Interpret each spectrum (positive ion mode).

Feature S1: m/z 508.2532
strong (>30%): 141.0166 [C6H5O4+] 299.2003
medium (5-30%): 95.0106 [C5H3O2+] 147.0777 147.1164 [C11H15+] 159.0279 [C6H7O5+] 165.1255 [C11H17O+] 177.0388 [C6H9O6+] 281.1887 [C20H25O+] 297.1833 [C20H25O2+] 300.2022
weak (<5%): 279.1702 [C20H23O+] 282.1948 475.2322
Annotation?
C26H38NO9+; most likely C26H34O9 as [M+NH4]+. No structure assigned. (p = 0.91). RT 292 s.

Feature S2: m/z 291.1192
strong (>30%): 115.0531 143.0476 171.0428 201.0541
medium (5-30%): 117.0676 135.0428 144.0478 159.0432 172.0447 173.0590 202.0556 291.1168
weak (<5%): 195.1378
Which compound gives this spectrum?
No annotation. RT 252 s.

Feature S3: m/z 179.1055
strong (>30%): 105.0682 [C8H9+ (loss of C3H6O2)] 123.0426 [C7H7O2+ (loss of C4H8)]
medium (5-30%): 77.0375 [C6H5+] 95.0473 [C6H7O+ (loss of C5H8O)] 103.0532 [C8H7+ (loss of C3H8O2)] 105.0399 124.0462 133.0638 [C9H9O+ (loss of C2H6O)]
weak (<5%): 79.0540 [C6H7+] 93.0335 106.0729 118.0739 123.0801 151.0694
Which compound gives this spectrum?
The ion is C11H15O2+. (p = 1.00). RT 241 s.
Possible structures (probability): 0.13 2-ethoxy-4-(1-hydroxypropyl)phenol, CCOc1cc(C(O)CC)ccc1O as [M+H-H2O]+; 0.06 2-Ethoxy-5-(1-propenyl)phenol, CC=Cc1ccc(OCC)c(O)c1 as [M+H]+; 0.81 not listed

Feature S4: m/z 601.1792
strong (>30%): 312.0843 [C17H14NO5+]
medium (5-30%): 313.0873 472.2719 473.2739 598.3524
weak (<5%): 201.0550 309.1653 310.1595 346.1833 347.1866 348.1868 471.2645 486.2607 599.3514
What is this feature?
C30H30N2NaO10+; most likely C15H15NO5 as [2M+Na]+. No structure assigned. Class: Carboxylic acids and derivatives. This ion alone may not settle the call. (p = 0.90). RT 248 s.

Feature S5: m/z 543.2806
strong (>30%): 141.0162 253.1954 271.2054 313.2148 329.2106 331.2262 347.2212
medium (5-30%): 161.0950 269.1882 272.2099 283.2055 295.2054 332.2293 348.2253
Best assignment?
No annotation. RT 236 s.

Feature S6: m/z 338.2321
strong (>30%): 85.0273 [C4H5O2+] 279.1593 338.2330 [C19H32NO4+ (precursor)]
medium (5-30%): 107.0837 [C8H11+] 117.0687 [C9H9+] 121.0667 121.0996 [C9H13+] 133.0991 [C10H13+] 134.0966 144.1019 149.1314 [C11H17+] 177.1288 279.1144
What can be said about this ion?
The ion is C19H32NO4+. Class: Fatty Acyls. (p = 1.00). RT 268 s.

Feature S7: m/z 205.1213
strong (>30%): 91.0528 [C7H7+] 107.0479 [C7H7O+ (loss of C6H10O)] 117.0683 [C9H9+ (loss of C4H8O2)] 159.1144 [C12H15+ (loss of CH2O2)]
medium (5-30%): 105.0696 [C8H9+] 108.0524 115.0537 [C9H7+ (loss of C4H10O2)] 118.0767 [C9H10+•] 119.0836 [C9H11+ (loss of C4H6O2)] 128.0597 129.0680 [C10H9+ (loss of C3H8O2)] 131.0845 [C10H11+ (loss of C3H6O2)] 145.0659 163.0732 [C10H11O2+ (loss of C3H6)]
What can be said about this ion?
The ion is C13H17O2+. Class: Phenylpropanoic acids. (p = 1.00). RT 235 s.

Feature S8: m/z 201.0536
strong (>30%): 115.0525 [C9H7+ (loss of C3H2O3)]
medium (5-30%): 116.0558 143.0476 [C10H7O+ (loss of C2H2O2)] 171.0454 201.0537 [C12H9O3+ (precursor)]
weak (<5%): 89.0375 [C7H5+] 135.0428 144.0497 159.0441 173.0621
Best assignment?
The ion is C12H9O3+. Class: Benzodioxoles. (p = 1.00). RT 247 s.
Possible structures (probability): 0.30 Piperic Acid, O=C(O)C=CC=Cc1ccc2c(c1)OCO2 as [M+H-H2O]+; 0.03 4-(1,3-benzodioxol-5-ylmethylidene)cyclobut-2-en-1-one, O=C1C=CC1=Cc1ccc2c(c1)OCO2 as [M+H]+; 0.67 not listed

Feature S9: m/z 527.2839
strong (>30%): 315.2319 333.2414 [C21H33O3+]
medium (5-30%): 141.0164 [C6H5O4+] 149.1321 197.0801 [C10H13O4+] 251.1619 [C15H23O3+] 253.1948 255.2088 [C19H27+] 273.2184 [C19H29O+] 279.2083 [C21H27+] 295.2049 297.2205 316.2361 334.2473
Which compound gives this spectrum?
C27H43O10+; most likely C27H42O10 as [M+H]+. No structure assigned. Class: Steroids and steroid derivatives. (p = 0.91). RT 254 s.
Possible structures for C27H42O10 [M+H]+ (probability): 0.08 CC12CC(=O)C3C(CCC4CC(OC5OC(C(=O)O)C(O)C(O)C5O)CCC43C)C1CCC2C(O)CO; 0.04 CC12CCC(O)CC1CCC1C2CCC2(C)C1CCC2(O)C(=O)COC1OC(C(=O)O)C(O)C(O)C1O; 0.88 not listed

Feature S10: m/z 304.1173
strong (>30%): 115.0531 [C9H7+] 143.0476 [C10H7O+] 201.0532 [C12H9O3+]
medium (5-30%): 85.0271 [C4H5O2+] 159.0437 171.0433 [C11H7O2+] 173.0593 202.0571
weak (<5%): 116.0561 123.1152 144.0505 172.0459 243.1593 302.2324
Which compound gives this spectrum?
The ion is C16H18NO5+. (p = 1.00). RT 255 s.

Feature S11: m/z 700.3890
strong (>30%): 138.0531 [C7H8NO2+] 168.0640 [C8H10NO3+] 186.0749 [C8H12NO4+] 204.0855 [C8H14NO5+] 285.2567 [C21H33+]
medium (5-30%): 126.0531 [C6H8NO2+] 135.1167 144.0648 [C6H10NO3+] 205.0873 222.0981 231.1389 286.2611 329.1840
weak (<5%): 203.1798
Annotation?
C35H58NO13+; most likely C35H57NO13 as [M+H]+. No structure assigned. Class: Steroids and steroid derivatives. (p = 0.90). RT 259 s.

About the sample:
Organism: Homo sapiens
Mass spectrometer: maXis
Study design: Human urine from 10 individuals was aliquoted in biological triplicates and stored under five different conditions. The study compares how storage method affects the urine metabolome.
Sample metadata: treatment: shipping simulation; material: urine
Study: Urine Storage Study 5.16.22
MassIVE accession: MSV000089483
